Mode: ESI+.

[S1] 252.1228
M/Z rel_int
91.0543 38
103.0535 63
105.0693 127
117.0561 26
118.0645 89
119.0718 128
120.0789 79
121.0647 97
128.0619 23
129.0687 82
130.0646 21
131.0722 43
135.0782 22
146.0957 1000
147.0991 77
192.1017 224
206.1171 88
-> Likely formula C13H17NO4 ([M+H]+, ion C13H18NO4+). Class: Carboxylic acids and derivatives. Estimated probability 1.00. It comes off at 2.4 min.
Assigned peaks: 103.0535 = C8H7+ | 105.0693 = C8H9+ | 118.0645 = C8H8N+ | 119.0718 = C8H9N+• | 121.0647 = C8H9O+ | 129.0687 = C10H9+ | 146.0957 = C10H12N+ | 192.1017 = C11H14NO2+ | 206.1171 = C12H16NO2+
Structure candidates for C13H17NO4 [M+H]+, most likely first: 1-methyl hydrogen 3-phenyl-2(s),2'(s)-iminodipropionate, COC(=O)C(Cc1ccccc1)NC(C)C(=O)O: 24% | none of these: 76%

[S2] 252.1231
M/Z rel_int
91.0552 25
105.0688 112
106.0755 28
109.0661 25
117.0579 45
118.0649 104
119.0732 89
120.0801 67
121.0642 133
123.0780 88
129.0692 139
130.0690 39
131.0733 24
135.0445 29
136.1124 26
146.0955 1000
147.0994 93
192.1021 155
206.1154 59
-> Likely formula C13H17NO4 ([M+H]+, ion C13H18NO4+). Class: Carboxylic acids and derivatives. Estimated probability 0.99. It comes off at 2.5 min.
Assigned peaks: 105.0688 = C8H9+ | 118.0649 = C8H8N+ | 120.0801 = C8H10N+ | 121.0642 = C8H9O+ | 129.0692 = C10H9+ | 146.0955 = C10H12N+ | 192.1021 = C11H14NO2+
Structure candidates for C13H17NO4 [M+H]+, most likely first: 1-methyl hydrogen 3-phenyl-2(s),2'(s)-iminodipropionate, COC(=O)C(Cc1ccccc1)NC(C)C(=O)O: 24% | none of these: 76%

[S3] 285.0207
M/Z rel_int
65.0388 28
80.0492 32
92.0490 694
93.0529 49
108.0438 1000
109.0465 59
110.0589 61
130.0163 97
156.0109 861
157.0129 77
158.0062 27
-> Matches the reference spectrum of Sulfachloropyridazine. Formula C10H9ClN4O2S, ion [M+H]+, structure Nc1ccc(S(=O)(=O)Nc2ccc(Cl)nn2)cc1. (Benzene and substituted derivatives). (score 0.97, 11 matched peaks). It comes off at 2.8 min.
Assigned peaks: 65.0388 = C5H5+ | 80.0492 = C5H6N+ | 92.0490 = C6H6N+ from *c1ccc(N)cc1 | 108.0438 = C6H6NO+ | 110.0589 = C6H8NO+ | 130.0163 = C4H5ClN3+ from *Nc1ccc(Cl)nn1 | 156.0109 = C6H6NO2S+ from *S(=O)(=O)c1ccc(N)cc1

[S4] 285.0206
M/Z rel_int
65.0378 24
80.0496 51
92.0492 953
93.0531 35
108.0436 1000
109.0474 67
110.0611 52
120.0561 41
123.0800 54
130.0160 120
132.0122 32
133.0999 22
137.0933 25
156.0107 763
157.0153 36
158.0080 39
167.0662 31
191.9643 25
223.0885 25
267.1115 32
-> Neutral formula C10H9ClN4O2S ([M+H]+); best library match Sulfachloropyridazine, SMILES c1cc(NS(=O)(=O)c2ccc(N)cc2)nnc1Cl. Compound class: Benzenoids / Benzene and substituted derivatives. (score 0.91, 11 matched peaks). It comes off at 2.8 min.
Assigned peaks: 65.0378 = C5H5+ | 80.0496 = C5H6N+ | 92.0492 = C6H6N+ from *c1ccc(N)cc1 | 108.0436 = C6H6NO+ | 120.0561 = C6H6N3+ | 130.0160 = C4H5ClN3+ from *Nc1ccc(Cl)nn1 | 156.0107 = C6H6NO2S+ from *S(=O)(=O)c1ccc(N)cc1

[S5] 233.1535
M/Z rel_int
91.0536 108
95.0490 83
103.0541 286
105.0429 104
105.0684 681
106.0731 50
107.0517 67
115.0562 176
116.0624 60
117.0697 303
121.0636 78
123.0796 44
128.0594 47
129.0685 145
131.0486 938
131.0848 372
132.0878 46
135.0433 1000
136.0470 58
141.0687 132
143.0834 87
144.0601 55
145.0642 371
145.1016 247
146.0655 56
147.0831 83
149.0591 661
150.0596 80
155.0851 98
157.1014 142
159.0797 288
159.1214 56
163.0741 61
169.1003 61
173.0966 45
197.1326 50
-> The ion is C15H21O2+. Estimated probability 1.00. It comes off at 4.1 min.
Assigned peaks: 91.0536 = C7H7+ | 95.0490 = C6H7O+ | 103.0541 = C8H7+ | 117.0697 = C9H9+ | 121.0636 = C8H9O+ | 131.0486 = C9H7O+ | 131.0848 = C10H11+ | 135.0433 = C8H7O2+ | 145.0642 = C10H9O+ | 145.1016 = C11H13+ | 149.0591 = C9H9O2+ | 155.0851 = C12H11+ | 157.1014 = C12H13+ | 159.0797 = C11H11O+ | 163.0741 = C10H11O2+ | 169.1003 = C13H13+ | 197.1326 = C15H17+

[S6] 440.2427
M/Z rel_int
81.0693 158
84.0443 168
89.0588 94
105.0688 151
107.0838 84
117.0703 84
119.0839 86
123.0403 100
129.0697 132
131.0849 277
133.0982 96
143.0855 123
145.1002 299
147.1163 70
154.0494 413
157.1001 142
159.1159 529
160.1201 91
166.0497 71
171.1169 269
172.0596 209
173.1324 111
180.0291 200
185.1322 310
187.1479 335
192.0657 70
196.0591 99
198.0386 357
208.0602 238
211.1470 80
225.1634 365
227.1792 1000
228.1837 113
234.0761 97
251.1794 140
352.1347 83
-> Tentative composition C26H34NO5+. Estimated probability 0.78. It comes off at 5.8 min.
Assigned peaks: 81.0693 = C6H9+ | 84.0443 = C4H6NO+ | 105.0688 = C8H9+ | 117.0703 = C9H9+ | 129.0697 = C10H9+ | 131.0849 = C10H11+ | 143.0855 = C11H11+ | 145.1002 = C11H13+ | 147.1163 = C11H15+ | 154.0494 = C7H8NO3+ | 157.1001 = C12H13+ | 159.1159 = C12H15+ | 166.0497 = C8H8NO3+ | 171.1169 = C13H15+ | 172.0596 = C7H10NO4+ | 173.1324 = C13H17+ | 180.0291 = C8H6NO4+ | 185.1322 = C14H17+ | 187.1479 = C14H19+ | 192.0657 = C10H10NO3+ | 196.0591 = C9H10NO4+ | 198.0386 = C8H8NO5+ | 208.0602 = C10H10NO4+ | 211.1470 = C16H19+ | 225.1634 = C17H21+ | 227.1792 = C17H23+ | 234.0761 = C12H12NO4+ | 251.1794 = C19H23+

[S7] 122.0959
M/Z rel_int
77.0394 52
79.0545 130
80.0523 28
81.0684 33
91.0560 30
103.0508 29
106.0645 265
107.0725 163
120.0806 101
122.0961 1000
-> Likely formula C8H11N ([M+H]+, ion C8H12N+). Estimated probability 0.88. It comes off at 6.5 min.
Assigned peaks: 79.0545 = C6H7+ | 106.0645 = C7H8N+ | 107.0725 = C7H9N+• | 122.0961 = C8H12N+ precursor
Structure candidates for C8H11N [M+H]+, most likely first: 2,4,6-Trimethylpyridine, Cc1cc(C)nc(C)c1: 21% | 3,5-Xylidine, Cc1cc(C)cc(N)c1: 4% | 2,3-Xylidine, Cc1cccc(N)c1C: 3% | 2,4-Dimethylaniline, Cc1ccc(N)c(C)c1: 3% | none of these: 69%

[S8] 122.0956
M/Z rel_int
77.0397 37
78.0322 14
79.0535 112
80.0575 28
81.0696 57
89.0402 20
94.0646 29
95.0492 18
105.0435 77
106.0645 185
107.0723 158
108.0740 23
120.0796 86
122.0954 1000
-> The ion is C8H12N+. Estimated probability 0.92. It comes off at 7.2 min.
Assigned peaks: 79.0535 = C6H7+ | 81.0696 = C6H9+ | 94.0646 = C6H8N+ | 106.0645 = C7H8N+ | 107.0723 = C7H9N+• | 122.0954 = C8H12N+ precursor

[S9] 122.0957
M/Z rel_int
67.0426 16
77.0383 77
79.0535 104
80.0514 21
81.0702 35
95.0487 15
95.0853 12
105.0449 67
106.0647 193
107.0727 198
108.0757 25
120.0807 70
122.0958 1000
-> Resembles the [M+H]+ spectrum of 3,5-Dimethylpyridine (Cc1cncc(C)c1, m/z 108.0808); the precursor differs by +CH2. Likely C8H11N, observed as [M+H]+. Suggests one more CH2 (methylated form or homolog). The scaffold is a hypothesis. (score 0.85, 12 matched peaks). It comes off at 7.2 min.
Assigned peaks: 77.0383 = C6H5+ | 79.0535 = C6H7+ | 81.0702 = C6H9+ | 95.0853 = C7H11+ | 106.0647 = C7H8N+ | 107.0727 = C7H9N+• | 122.0958 = C8H12N+ precursor

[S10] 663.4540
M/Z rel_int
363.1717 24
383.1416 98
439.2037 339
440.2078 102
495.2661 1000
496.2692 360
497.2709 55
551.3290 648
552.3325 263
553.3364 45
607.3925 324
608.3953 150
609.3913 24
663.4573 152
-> [M+H]+ of Tris(2,4-di-tert-butylphenyl)phosphate (C42H63O4P); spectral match. CC(C)(C)c1ccc(OP(=O)(Oc2ccc(C(C)(C)C)cc2C(C)(C)C)Oc2ccc(C(C)(C)C)cc2C(C)(C)C)c(C(C)(C)C)c1. Compound class: Organic acids and derivatives / Organic phosphoric acids and derivatives. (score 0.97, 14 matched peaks). It comes off at 8.6 min.
Assigned peaks: 495.2661 = C30H40O4P+ | 663.4573 = C42H64O4P+ precursor

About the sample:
Organism: Trichosporiella cerebriformis
Acquired on: impact HD
Preparation in this study: Fungi grown on Cheerios-based solid medium, extracted, and analysed by LC-MS/MS on a Bruker impact HD QTOF.
Medium: Cheerios-based medium
Material: fungal culture extract
Data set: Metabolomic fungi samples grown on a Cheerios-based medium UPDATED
Tags: Metabolomic, fungi, Microbes, Cheerios
Accession: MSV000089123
